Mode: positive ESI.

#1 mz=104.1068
Weak | 57.0515 59.0685
Strong | 58.0656 [C3H8N+ (C2H6O lost)] 60.0799 [C3H10N+ (C2H4O lost)]
Annotation?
Composition C5H14NO+; not identified further. Likely class: Organonitrogen compounds. Retention time: 0.3 min.

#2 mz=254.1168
Strong | 91.0536 [C7H7+] 165.0664 166.0615 166.0747 167.0739 168.0809 [C12H10N+ (C4H6O2 lost)] 180.0827 193.0873 207.1026 208.1080
What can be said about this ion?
C16H16NO2+; most likely C16H15NO2 as [M+H]+. No structure assigned. Retention time: 0.9 min.

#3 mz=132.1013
Weak | 51.0221 [C4H3+ (C2H11NO2 lost)] 56.0501 [C3H6N+ (C3H8O2 lost)] 56.9429 59.0720 66.0412 72.9380 77.0379
Strong | 55.9337 58.0650 [C3H8N+ (C3H6O2 lost)] 91.0561
What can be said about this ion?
Composition C6H14NO2+; not identified further. Likely class: Carboxylic acids and derivatives. Retention time: 1.2 min.

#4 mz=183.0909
Strong | 77.0367 115.0544 [C9H7+ (C3H4N2 lost)] 117.0577 129.0696 [C10H9+ (C2H2N2 lost)] 140.0496 [C10H6N+ (C2H5N lost)] 141.0572 142.0638 [C10H8N+ (C2H3N lost)] 167.0654 168.0692 169.0734
Best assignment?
C12H11N2+; most likely C12H10N2 as [M+H]+. No structure assigned. Likely class: Harmala alkaloids. Retention time: 1.0 min.
Structure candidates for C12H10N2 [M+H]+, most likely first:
- Harman, Cc1nccc2c1[nH]c1ccccc12, p=32%
- something else, p=68%

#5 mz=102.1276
Weak | 60.9828
Strong | 51.0226 58.0642 [C3H8N+ (C3H8 lost)] 72.0798 [C4H10N+ (C2H6 lost)] 77.0387
What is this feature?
C6H16N+; most likely C6H15N as [M+H]+. No structure assigned. Likely class: Organonitrogen compounds. Retention time: 1.2 min.
Structure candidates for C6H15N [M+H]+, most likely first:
- Triethylamine, CCN(CC)CC, p=38%
- hexylamine, CCCCCCN, p=6%
- N,N-dimethylbutylamine, CCCCN(C)C, p=5%
- something else, p=51%

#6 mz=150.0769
Strong | 55.0290 [C2H3N2+ (C4H5N3 lost)] 55.0541 55.9333 67.0301 [C3H3N2+ (C3H5N3 lost)] 69.0450 [C3H5N2+ (C3H3N3 lost)] 72.9368 74.9298 79.0284 [C4H3N2+ (C2H5N3 lost)] 81.0323 108.0437
Annotation?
C6H8N5+; most likely C6H7N5 as [M+H]+. No structure assigned. Retention time: 0.5 min.
Structure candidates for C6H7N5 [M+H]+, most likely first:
- 3-methyladenine, Cn1cnc(N)c2ncnc1-2, p=58%
- CNc1ncnc2nc[nH]c12, p=9%
- something else, p=33%

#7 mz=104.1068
Weak | 74.9193
Strong | 56.0482 [C3H6N+ (C2H8O lost)] 58.0645 [C3H8N+ (C2H6O lost)] 60.0820 [C3H10N+ (C2H4O lost)] 61.0843
Identity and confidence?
Composition C5H14NO+; not identified further. Retention time: 0.3 min.

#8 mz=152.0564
Weak | 68.0114 68.0226 93.0097 [C4HN2O+ (CH5N3 lost)]
Strong | 53.0135 [C2HN2+ (C3H5N3O lost)] 55.0287 [C2H3N2+ (C3H3N3O lost)] 80.0235 [C3H2N3+ (C2H4N2O lost)] 82.0397 [C3H4N3+ (C2H2N2O lost)] 107.0352 110.0332 135.0301 [C5H3N4O+ (NH3 lost)]
Which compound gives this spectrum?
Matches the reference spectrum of guanine. Formula C5H5N5O, ion [M+H]+, structure Nc1nc(=O)c2[nH]cnc2[nH]1. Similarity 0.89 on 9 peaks. Retention time: 0.4 min.

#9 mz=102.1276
Weak | 51.0234 77.0391
Strong | 55.0417 58.0663 [C3H8N+ (C3H8 lost)]
Annotation?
C6H16N+; most likely C6H15N as [M+H]+. No structure assigned. Likely class: Organonitrogen compounds. Retention time: 0.5 min.
Structure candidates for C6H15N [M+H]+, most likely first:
- Triethylamine, CCN(CC)CC, p=38%
- 1,3-Dimethylbutylamine, CC(C)CC(C)N, p=9%
- Dipropylamine, CCCNCCC, p=8%
- N,N-dimethylbutylamine, CCCCN(C)C, p=6%
- hexylamine, CCCCCCN, p=4%
- something else, p=35%

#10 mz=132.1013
Weak | 53.0381 [C4H5+ (C2H9NO2 lost)] 65.0368 70.9394 91.0541
Strong | 51.0224 [C4H3+ (C2H11NO2 lost)] 55.9339 56.9430 58.0649 [C3H8N+ (C3H6O2 lost)] 72.9376 77.0384
What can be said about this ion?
Composition C6H14NO2+; not identified further. Likely class: Carboxylic acids and derivatives. Retention time: 1.4 min.

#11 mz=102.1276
Weak | 58.9833
Strong | 51.0239 58.0658 [C3H8N+ (C3H8 lost)] 58.9329
What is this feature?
C6H16N+; most likely C6H15N as [M+H]+. No structure assigned. Likely class: Organonitrogen compounds. Retention time: 1.1 min.
Structure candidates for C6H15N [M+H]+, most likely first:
- Triethylamine, CCN(CC)CC, p=38%
- Dipropylamine, CCCNCCC, p=9%
- 1,3-Dimethylbutylamine, CC(C)CC(C)N, p=9%
- N,N-dimethylbutylamine, CCCCN(C)C, p=7%
- something else, p=37%

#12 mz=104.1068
Weak | 57.9350 77.0381 87.9309
Strong | 56.0487 [C3H6N+ (C2H8O lost)] 58.0654 [C3H8N+ (C2H6O lost)] 60.0788 74.9201 88.9406
Which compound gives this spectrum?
Composition C5H14NO+; not identified further. Likely class: Organonitrogen compounds. Retention time: 0.3 min.

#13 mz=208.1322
Strong | 77.0378 [C6H5+] 80.0506 [C5H6N+] 84.0416 93.0577 94.0657 [C6H8N+] 106.0651 [C7H8N+] 120.0798 [C8H10N+ (C4H8O2 lost)] 121.0888 122.0893 180.0996
What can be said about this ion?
Composition C12H18NO2+; not identified further. Retention time: 0.8 min.

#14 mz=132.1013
Weak | 56.0499 [C3H6N+ (C3H8O2 lost)] 56.9444 59.0715 60.0800 [C3H10N+ (C3H4O2 lost)] 72.9370 78.0327
Strong | 54.9476 55.9354 58.0663 [C3H8N+ (C3H6O2 lost)] 77.0393
What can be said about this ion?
Composition C6H14NO2+; not identified further. Likely class: Carboxylic acids and derivatives. Retention time: 1.3 min.

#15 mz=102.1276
Strong | 51.0216 58.0660 [C3H8N+ (C3H8 lost)] 59.0679 77.0359
What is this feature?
C6H16N+; most likely C6H15N as [M+H]+. No structure assigned. Likely class: Organonitrogen compounds. Retention time: 1.4 min.
Structure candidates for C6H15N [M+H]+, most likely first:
- Triethylamine, CCN(CC)CC, p=38%
- Dipropylamine, CCCNCCC, p=10%
- 1,3-Dimethylbutylamine, CC(C)CC(C)N, p=9%
- N,N-dimethylbutylamine, CCCCN(C)C, p=8%
- something else, p=35%

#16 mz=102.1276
Weak | 59.9296 77.0368
Strong | 52.0337 58.0660 [C3H8N+ (C3H8 lost)] 63.0206 74.0165
What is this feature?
C6H16N+; most likely C6H15N as [M+H]+. No structure assigned. Likely class: Organonitrogen compounds. Retention time: 1.0 min.
Structure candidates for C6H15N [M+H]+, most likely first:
- Triethylamine, CCN(CC)CC, p=43%
- 1,3-Dimethylbutylamine, CC(C)CC(C)N, p=9%
- N,N-dimethylbutylamine, CCCCN(C)C, p=6%
- something else, p=42%

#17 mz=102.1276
Weak | 51.0223 59.0681
Strong | 58.0657 [C3H8N+ (C3H8 lost)] 60.0790
Annotation?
C6H16N+; most likely C6H15N as [M+H]+. No structure assigned. Likely class: Organonitrogen compounds. Retention time: 0.7 min.
Structure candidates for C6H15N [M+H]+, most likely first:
- 1,3-Dimethylbutylamine, CC(C)CC(C)N, p=35%
- 4-methylpentan-1-amine, CC(C)CCCN, p=15%
- methanidyl(pentan-2-yl)azanium, [CH2-][NH2+]C(C)CCC, p=8%
- hexylamine, CCCCCCN, p=4%
- something else, p=38%

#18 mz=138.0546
Strong | 51.0227 [C4H3+ (C3H5NO2 lost)] 52.0309 53.0371 [C4H5+ (C3H3NO2 lost)] 58.9519 60.9493 66.0467 78.0330 [C5H4N+ (C2H4O2 lost)] 79.0404 80.0427 94.0639 [C6H8N+ (CO2 lost)]
Identity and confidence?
Composition C7H8NO2+; not identified further. Likely class: Pyridines and derivatives. Retention time: 0.3 min.

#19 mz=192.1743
Weak | 53.0379 [C4H5+] 77.0384 [C6H5+] 121.0830 148.1124 [C10H14N+ (C3H8 lost)]
Strong | 120.0808 [C8H10N+ (C5H12 lost)] 134.0965 [C9H12N+ (C4H10 lost)] 135.1044 147.1047 162.1276 [C11H16N+ (C2H6 lost)] 163.1310
Identity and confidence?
Composition C13H22N+; not identified further. Retention time: 1.4 min.

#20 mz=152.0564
Weak | 55.0534
Strong | 53.0130 [C2HN2+ (C3H5N3O lost)] 55.0288 [C2H3N2+ (C3H3N3O lost)] 65.0132 [C3HN2+ (C2H5N3O lost)] 67.0509 68.0252 80.0245 [C3H2N3+ (C2H4N2O lost)] 93.0064 110.0333 [C4H4N3O+ (CH2N2 lost)] 135.0309 [C5H3N4O+ (NH3 lost)]
Best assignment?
Composition C5H6N5O+; not identified further. Retention time: 0.4 min.

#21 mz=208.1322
Weak | 79.0530 [C6H7+] 92.0472 107.0729 134.0946 180.1049
Strong | 106.0665 [C7H8N+] 120.0800 [C8H10N+ (C4H8O2 lost)] 121.0887 122.0921
What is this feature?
Composition C12H18NO2+; not identified further. Retention time: 0.8 min.

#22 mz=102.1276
Weak | 72.0811 [C4H10N+ (C2H6 lost)] 74.0182
Strong | 51.0202 55.9321 58.0650 [C3H8N+ (C3H8 lost)]
Annotation?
C6H16N+; most likely C6H15N as [M+H]+. No structure assigned. Likely class: Organonitrogen compounds. Retention time: 0.7 min.
Structure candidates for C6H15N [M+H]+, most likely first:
- Triethylamine, CCN(CC)CC, p=38%
- Dipropylamine, CCCNCCC, p=10%
- 1,3-Dimethylbutylamine, CC(C)CC(C)N, p=8%
- N,N-dimethylbutylamine, CCCCN(C)C, p=8%
- hexylamine, CCCCCCN, p=7%
- something else, p=29%

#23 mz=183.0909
Strong | 115.0538 [C9H7+ (C3H4N2 lost)] 117.0565 128.0558 140.0506 [C10H6N+ (C2H5N lost)] 141.0558 154.0669 167.0598 [C11H7N2+ (CH4 lost)] 168.0680 169.0712 183.0892
What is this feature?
C12H11N2+; most likely C12H10N2 as [M+H]+. No structure assigned. Retention time: 1.0 min.
Structure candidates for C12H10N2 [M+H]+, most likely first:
- Harman, Cc1nccc2c1[nH]c1ccccc12, p=32%
- something else, p=68%

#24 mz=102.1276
Strong | 51.0232 58.0664 [C3H8N+ (C3H8 lost)] 77.0359 88.9347
What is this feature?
C6H16N+; most likely C6H15N as [M+H]+. No structure assigned. Likely class: Organonitrogen compounds. Retention time: 1.2 min.
Structure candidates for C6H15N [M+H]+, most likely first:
- Triethylamine, CCN(CC)CC, p=38%
- 1,3-Dimethylbutylamine, CC(C)CC(C)N, p=9%
- N,N-dimethylbutylamine, CCCCN(C)C, p=8%
- hexylamine, CCCCCCN, p=7%
- something else, p=38%

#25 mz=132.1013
Weak | 53.0150 56.9410 59.0697 89.0398 91.0543 130.0626
Strong | 55.9341 58.0655 [C3H8N+ (C3H6O2 lost)] 72.9393 77.0402
Identity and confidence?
Composition C6H14NO2+; not identified further. Likely class: Carboxylic acids and derivatives. Retention time: 1.3 min.

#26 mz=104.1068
Weak | 56.0456 88.9338 88.9434
Strong | 58.0647 [C3H8N+ (C2H6O lost)] 60.0799 [C3H10N+ (C2H4O lost)] 65.0367 74.9200
What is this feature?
Composition C5H14NO+; not identified further. Likely class: Organonitrogen compounds. Retention time: 0.3 min.

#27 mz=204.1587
Weak | 57.0339 [C3H5O+] 57.0706 [C4H9+] 71.0765 78.0323 [C5H4N+] 97.0518 148.1023
Strong | 58.0651 [C3H8N+] 59.0731 60.0797 [C3H10N+] 102.0916 [C5H12NO+]
What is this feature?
Composition C10H22NO3+; not identified further. Retention time: 0.7 min.

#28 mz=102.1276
Weak | 60.9892
Strong | 58.0665 [C3H8N+ (C3H8 lost)] 62.9819 77.0394
Annotation?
C6H16N+; most likely C6H15N as [M+H]+. No structure assigned. Retention time: 0.1 min.
Structure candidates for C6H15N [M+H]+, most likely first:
- Triethylamine, CCN(CC)CC, p=38%
- 1,3-Dimethylbutylamine, CC(C)CC(C)N, p=12%
- Dipropylamine, CCCNCCC, p=12%
- something else, p=38%

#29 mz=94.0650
Weak | 54.0229 65.0400 78.0342 [C5H4N+ (CH4 lost)] 94.0651 [precursor]
Strong | 50.0138 51.0233 [C4H3+ (C2H5N lost)] 52.0305 53.0341 79.0402 80.0470
What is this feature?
Composition C6H8N+; not identified further. Likely class: Pyridines and derivatives. May be an in-source fragment. Retention time: 0.3 min.

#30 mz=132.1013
Weak | 56.9417 61.0110 65.0368 71.9276 92.0254
Strong | 53.0143 55.9345 58.0648 [C3H8N+ (C3H6O2 lost)] 59.0692 72.9372
What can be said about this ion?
Composition C6H14NO2+; not identified further. Likely class: Carboxylic acids and derivatives. Retention time: 0.3 min.

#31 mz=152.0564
Strong | 53.0113 54.0177 55.0286 [C2H3N2+ (C3H3N3O lost)] 68.0484 79.0547 80.0246 [C3H2N3+ (C2H4N2O lost)] 82.0645 107.0314 110.0324 135.0258
Identity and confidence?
Composition C5H6N5O+; not identified further. Retention time: 0.4 min.

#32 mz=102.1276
Strong | 58.0665 [C3H8N+ (C3H8 lost)] 72.0813 [C4H10N+ (C2H6 lost)] 73.9391 80.9638 87.9822
What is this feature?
C6H16N+; most likely C6H15N as [M+H]+. No structure assigned. Retention time: 0.2 min.
Structure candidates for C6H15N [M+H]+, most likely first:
- Triethylamine, CCN(CC)CC, p=38%
- methanidyl(pentan-2-yl)azanium, [CH2-][NH2+]C(C)CCC, p=15%
- hexylamine, CCCCCCN, p=13%
- something else, p=34%

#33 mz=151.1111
Weak | 57.0433
Strong | 53.0391 [C4H5+ (C6H10O lost)] 55.0537 [C4H7+ (C6H8O lost)] 58.0628 65.0365 67.0530 [C5H7+ (C5H8O lost)] 77.0407 79.0524 82.0410 103.0551 [C8H7+ (C2H8O lost)]
Best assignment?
Composition C10H15O+; not identified further. Retention time: 1.3 min.
Structure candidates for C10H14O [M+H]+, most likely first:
- 2,4,7-decatrienal, CCC=CCC=CC=CC=O, p=10%
- something else, p=90%

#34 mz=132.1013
Weak | 59.0744 63.9963 71.9280 72.9374 77.0393 89.0384 91.0559
Strong | 51.0224 [C4H3+ (C2H11NO2 lost)] 55.9340 58.0656 [C3H8N+ (C3H6O2 lost)]
Best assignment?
Composition C6H14NO2+; not identified further. Likely class: Carboxylic acids and derivatives. Retention time: 1.2 min.

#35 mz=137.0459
Strong | 55.0296 [C2H3N2+ (C3H2N2O lost)] 60.9862 65.0123 [C3HN2+ (C2H4N2O lost)] 66.0177 67.0282 [C3H3N2+ (C2H2N2O lost)] 78.0323 79.0398 82.0403 [C3H4N3+ (C2HNO lost)] 92.0250 [C4H2N3+ (CH3NO lost)] 119.0363 [C5H3N4+ (H2O lost)]
What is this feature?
C5H5N4O+; most likely C5H4N4O as [M+H]+. No structure assigned. Retention time: 0.4 min.

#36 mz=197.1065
Strong | 102.9416 127.0563 128.0630 129.0691 [C10H9+ (C3H4N2 lost)] 154.0647 [C11H8N+ (C2H5N lost)] 155.0706 166.0642 [C12H8N+ (CH5N lost)] 167.0593 [C11H7N2+ (C2H6 lost)] 181.0751 [C12H9N2+ (CH4 lost)] 182.0845
Identity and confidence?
C13H13N2+; most likely C13H12N2 as [M+H]+. No structure assigned. Retention time: 1.1 min.

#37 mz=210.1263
Strong | 115.0523 128.0591 141.0693 [C11H9+ (C4H7N lost)] 167.0721 168.0813 [C12H10N+ (C3H6 lost)] 169.0885 170.0921 182.0955 [C13H12N+ (C2H4 lost)] 194.0943 210.1265 [precursor]
Best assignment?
Composition C15H16N+; not identified further. Retention time: 0.9 min.
Structure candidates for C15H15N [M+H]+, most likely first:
- Centanafadine, c1ccc2cc(C34CNCC3C4)ccc2c1, p=35%
- something else, p=65%

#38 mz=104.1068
Weak | 56.0486 [C3H6N+ (C2H8O lost)] 75.9304 91.9227
Strong | 58.0647 [C3H8N+ (C2H6O lost)] 59.0684 60.0810 [C3H10N+ (C2H4O lost)] 74.9205 88.9296
What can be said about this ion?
Composition C5H14NO+; not identified further. Likely class: Organonitrogen compounds. Retention time: 0.3 min.

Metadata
Organism listed for the study: Marine sponges, algae and tunicates
Study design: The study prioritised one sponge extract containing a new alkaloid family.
Sample metadata: extract: n-BuOH partition of EtOH extract; material: marine sponge n-BuOH extract; method: UPLC-QTOF MS/MS, Agilent 6545
Project: Marine Specimens Lab
